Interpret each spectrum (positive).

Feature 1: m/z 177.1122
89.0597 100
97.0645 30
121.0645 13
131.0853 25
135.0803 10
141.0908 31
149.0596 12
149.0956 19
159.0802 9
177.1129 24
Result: Composition C8H17O4+; not identified further. It comes off at 35 s.
Peak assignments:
  89.0597: C4H9O2+ (C4H8O2 lost)
  97.0645: C6H9O+ (C2H8O3 lost)
  141.0908: C8H13O2+ (2 H2O lost)
  177.1129: precursor

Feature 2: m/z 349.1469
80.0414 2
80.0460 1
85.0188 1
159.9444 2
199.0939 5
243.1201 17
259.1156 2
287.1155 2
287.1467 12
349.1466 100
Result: Likely formula C13H26O9 ([M+Na]+, ion C13H26NaO9+). It comes off at 60 s.
Peak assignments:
  199.0939: C8H16NaO4+ (C5H10O5 lost)
  243.1201: C10H20NaO5+ (C3H6O4 lost)
  259.1156: C10H20NaO6+ (C3H6O3 lost)
  287.1467: C12H24NaO6+ (CH2O3 lost)
  349.1466: precursor
Ranked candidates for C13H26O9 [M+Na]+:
  O=C(O)OCCOCCOCCOCCOCCOCCO 0.16
  not listed 0.84

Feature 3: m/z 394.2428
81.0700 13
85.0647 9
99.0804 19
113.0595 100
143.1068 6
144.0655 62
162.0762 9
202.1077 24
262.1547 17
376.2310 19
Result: Tentative composition C18H36NO8+. This ion alone may not settle the call. It comes off at 192 s.
Peak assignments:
  81.0700: C6H9+
  85.0647: C5H9O+
  99.0804: C6H11O+
  113.0595: C6H9O2+
  143.1068: C8H15O2+
  144.0655: C6H10NO3+
  162.0762: C6H12NO4+
  202.1077: C9H16NO4+ (C9H20O4 lost)

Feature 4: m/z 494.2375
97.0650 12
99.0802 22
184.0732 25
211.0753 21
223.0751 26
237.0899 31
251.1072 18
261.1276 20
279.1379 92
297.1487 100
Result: Likely formula C25H32O9 ([M+NH4]+, ion C25H36NO9+). It comes off at 200 s.
Peak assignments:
  97.0650: C6H9O+
  99.0802: C6H11O+
  184.0732: C9H12O4+•
  211.0753: C14H11O2+
  223.0751: C15H11O2+
  251.1072: C17H15O2+
  261.1276: C19H17O+
  297.1487: C19H21O3+ (C6H15NO6 lost)

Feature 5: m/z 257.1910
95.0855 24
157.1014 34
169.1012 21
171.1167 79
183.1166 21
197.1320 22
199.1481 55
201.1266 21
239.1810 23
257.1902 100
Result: Composition C18H25O+; not identified further. It comes off at 228 s.
Peak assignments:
  95.0855: C7H11+ (C11H14O lost)
  157.1014: C12H13+ (C6H12O lost)
  169.1012: C13H13+ (C5H12O lost)
  171.1167: C13H15+ (C5H10O lost)
  183.1166: C14H15+ (C4H10O lost)
  197.1320: C15H17+ (C3H8O lost)
  199.1481: C15H19+ (C3H6O lost)
  201.1266: C14H17O+ (C4H8 lost)
  257.1902: precursor

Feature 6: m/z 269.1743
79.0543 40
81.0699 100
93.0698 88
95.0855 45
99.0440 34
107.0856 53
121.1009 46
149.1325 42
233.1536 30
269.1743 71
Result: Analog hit: FA 18:2;O3 | [M+H-H2O]+ | delta -42.0470 | -C3H6. That gives C15H25O4+. The formula is firmer than the structure. It comes off at 234 s.
Peak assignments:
  79.0543: C6H7+ (C9H18O4 lost)
  81.0699: C6H9+ (C9H16O4 lost)
  93.0698: C7H9+ (C8H16O4 lost)
  95.0855: C7H11+ (C8H14O4 lost)
  107.0856: C8H11+ (C7H14O4 lost)
  149.1325: C11H17+ (C4H8O4 lost)
  233.1536: C15H21O2+ (2 H2O lost)
  269.1743: precursor

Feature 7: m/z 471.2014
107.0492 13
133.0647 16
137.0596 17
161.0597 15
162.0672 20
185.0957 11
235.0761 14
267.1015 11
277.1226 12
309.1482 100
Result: Tentative composition C26H31O8+. It comes off at 237 s.
Peak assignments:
  107.0492: C7H7O+
  133.0647: C9H9O+
  137.0596: C8H9O2+
  161.0597: C10H9O2+
  162.0672: C10H10O2+•
  185.0957: C13H13O+
  235.0761: C16H11O2+
  267.1015: C17H15O3+
  277.1226: C19H17O2+ (C7H14O6 lost)
  309.1482: C20H21O3+ (C6H10O5 lost)

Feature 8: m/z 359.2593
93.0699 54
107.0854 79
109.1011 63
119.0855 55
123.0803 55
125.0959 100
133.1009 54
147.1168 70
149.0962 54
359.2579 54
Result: Level 3: related to the [M+H]+ ion of Trestolone, CC1C=C2CC(=O)CCC2C2CCC3(C)C(O)CCC3C12, with +C4H6O (+70.0419 Da). Likely C23H34O3, observed as [M+H]+. The formula is firmer than the structure. It comes off at 244 s.
Peak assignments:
  93.0699: C7H9+
  107.0854: C8H11+
  109.1011: C8H13+
  119.0855: C9H11+
  123.0803: C8H11O+
  133.1009: C10H13+
  147.1168: C11H15+
  149.0962: C10H13O+
  359.2579: precursor

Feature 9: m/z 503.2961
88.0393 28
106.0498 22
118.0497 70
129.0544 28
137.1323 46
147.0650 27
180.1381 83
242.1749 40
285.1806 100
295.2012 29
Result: Likely formula C24H42N2O9 ([M+H]+, ion C24H43N2O9+). It comes off at 254 s.
Peak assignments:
  88.0393: C3H6NO2+
  106.0498: C3H8NO3+
  118.0497: C4H8NO3+
  129.0544: C6H9O3+
  137.1323: C10H17+
  147.0650: C6H11O4+
  180.1381: C11H18NO+
  242.1749: C13H24NO3+
  285.1806: C14H25N2O4+
  295.2012: C16H27N2O3+

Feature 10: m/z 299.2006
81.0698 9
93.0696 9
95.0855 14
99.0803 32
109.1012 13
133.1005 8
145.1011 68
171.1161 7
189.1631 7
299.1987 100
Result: Composition C20H27O2+; not identified further. It comes off at 296 s.
Peak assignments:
  81.0698: C6H9+
  93.0696: C7H9+
  95.0855: C7H11+
  99.0803: C6H11O+
  109.1012: C8H13+ (C12H14O2 lost)
  133.1005: C10H13+ (C10H14O2 lost)
  145.1011: C11H13+ (C9H14O2 lost)
  171.1161: C13H15+ (C7H12O2 lost)
  189.1631: C14H21+ (C6H6O2 lost)
  299.1987: precursor

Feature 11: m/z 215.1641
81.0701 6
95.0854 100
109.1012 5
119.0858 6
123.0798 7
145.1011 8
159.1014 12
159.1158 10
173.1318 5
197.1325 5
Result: Likely formula C12H22O3 ([M+H]+, ion C12H23O3+). It comes off at 348 s.
Peak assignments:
  81.0701: C6H9+ (C6H14O3 lost)
  95.0854: C7H11+ (C5H12O3 lost)
  109.1012: C8H13+ (C4H10O3 lost)
  119.0858: C9H11+ (C3H12O3 lost)
  145.1011: C11H13+ (CH10O3 lost)
  159.1014: C8H15O3+ (C4H8 lost)
Ranked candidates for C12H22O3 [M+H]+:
  butyl 8-oxooctanoate, CCCCOC(=O)CCCCCCC=O 0.07
  butyl 7-oxooctanoate, CCCCOC(=O)CCCCCC(C)=O 0.03
  not listed 0.90

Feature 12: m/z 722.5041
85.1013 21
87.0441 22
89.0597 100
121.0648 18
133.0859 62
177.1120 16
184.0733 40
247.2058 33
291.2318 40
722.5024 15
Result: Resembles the [M+NH4]+ spectrum of Nonoxynol-9 (CCCCCCCCCc1ccc(OCCOCCOCCOCCOCCOCCOCCOCCOCCO)cc1, m/z 634.4525); the precursor differs by +C4H8O2. Formula C37H68O12, [M+NH4]+. The link is tentative. It comes off at 377 s.
Peak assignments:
  85.1013: C6H13+
  87.0441: C4H7O2+
  89.0597: C4H9O2+
  121.0648: C8H9O+
  133.0859: C6H13O3+
  177.1120: C8H17O4+
  247.2058: C17H27O+
  291.2318: C19H31O2+
  722.5024: precursor

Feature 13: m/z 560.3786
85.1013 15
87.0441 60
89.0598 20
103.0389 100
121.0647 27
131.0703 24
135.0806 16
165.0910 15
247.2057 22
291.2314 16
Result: Composition C29H54NO9+; not identified further. It comes off at 384 s.
Peak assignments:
  85.1013: C6H13+
  87.0441: C4H7O2+
  89.0598: C4H9O2+
  103.0389: C4H7O3+
  121.0647: C8H9O+
  131.0703: C6H11O3+
  135.0806: C9H11O+
  165.0910: C10H13O2+
  247.2057: C17H27O+
  291.2314: C19H31O2+

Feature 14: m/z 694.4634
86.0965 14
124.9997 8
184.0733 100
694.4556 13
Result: Composition C35H69NO10P+; not identified further. It comes off at 413 s.
Peak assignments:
  86.0965: C5H12N+
  124.9997: C2H6O4P+
  184.0733: C5H15NO4P+

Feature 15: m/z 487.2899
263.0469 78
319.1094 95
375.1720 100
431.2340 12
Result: Not annotated. It comes off at 416 s.

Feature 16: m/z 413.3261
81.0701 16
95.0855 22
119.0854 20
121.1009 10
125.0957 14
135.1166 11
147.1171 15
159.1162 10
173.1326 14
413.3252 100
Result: Tentative composition C24H45O5+. It comes off at 441 s.
Peak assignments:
  81.0701: C6H9+
  95.0855: C7H11+
  119.0854: C9H11+
  135.1166: C10H15+
  147.1171: C11H15+
  159.1162: C12H15+
  173.1326: C13H17+
  413.3252: precursor

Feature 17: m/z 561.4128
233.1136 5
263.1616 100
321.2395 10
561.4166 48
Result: No annotation. It comes off at 475 s.

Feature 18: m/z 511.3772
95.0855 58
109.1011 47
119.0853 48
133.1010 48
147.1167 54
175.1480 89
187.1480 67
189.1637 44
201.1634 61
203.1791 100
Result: Composition C33H51O4+; not identified further. It comes off at 478 s.
Peak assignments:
  95.0855: C7H11+
  109.1011: C8H13+
  119.0853: C9H11+
  133.1010: C10H13+
  147.1167: C11H15+
  175.1480: C13H19+
  187.1480: C14H19+
  189.1637: C14H21+
  201.1634: C15H21+
  203.1791: C15H23+

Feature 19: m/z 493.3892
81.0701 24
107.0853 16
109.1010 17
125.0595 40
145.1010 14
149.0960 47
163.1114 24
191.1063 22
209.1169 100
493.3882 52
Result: Formula only (level 4): ion C30H53O5+; adduct uncertain. It comes off at 504 s.
Peak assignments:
  81.0701: C6H9+
  107.0853: C8H11+
  109.1010: C8H13+
  125.0595: C7H9O2+
  145.1010: C11H13+
  149.0960: C10H13O+
  163.1114: C11H15O+
  191.1063: C12H15O2+
  209.1169: C12H17O3+
  493.3882: precursor

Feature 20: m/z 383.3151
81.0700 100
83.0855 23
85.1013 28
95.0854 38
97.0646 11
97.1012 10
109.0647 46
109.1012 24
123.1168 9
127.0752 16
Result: Tentative composition C23H43O4+. It comes off at 505 s.
Peak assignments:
  81.0700: C6H9+
  83.0855: C6H11+
  85.1013: C6H13+
  95.0854: C7H11+
  97.0646: C6H9O+
  97.1012: C7H13+
  109.0647: C7H9O+
  109.1012: C8H13+
  123.1168: C9H15+
  127.0752: C7H11O2+

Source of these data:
Study organism: Homo sapiens
Acquired on: Q Exactive
Setting: house
Extract: ethanol
Material: surface swab
Dataset: Homechem LCMS data
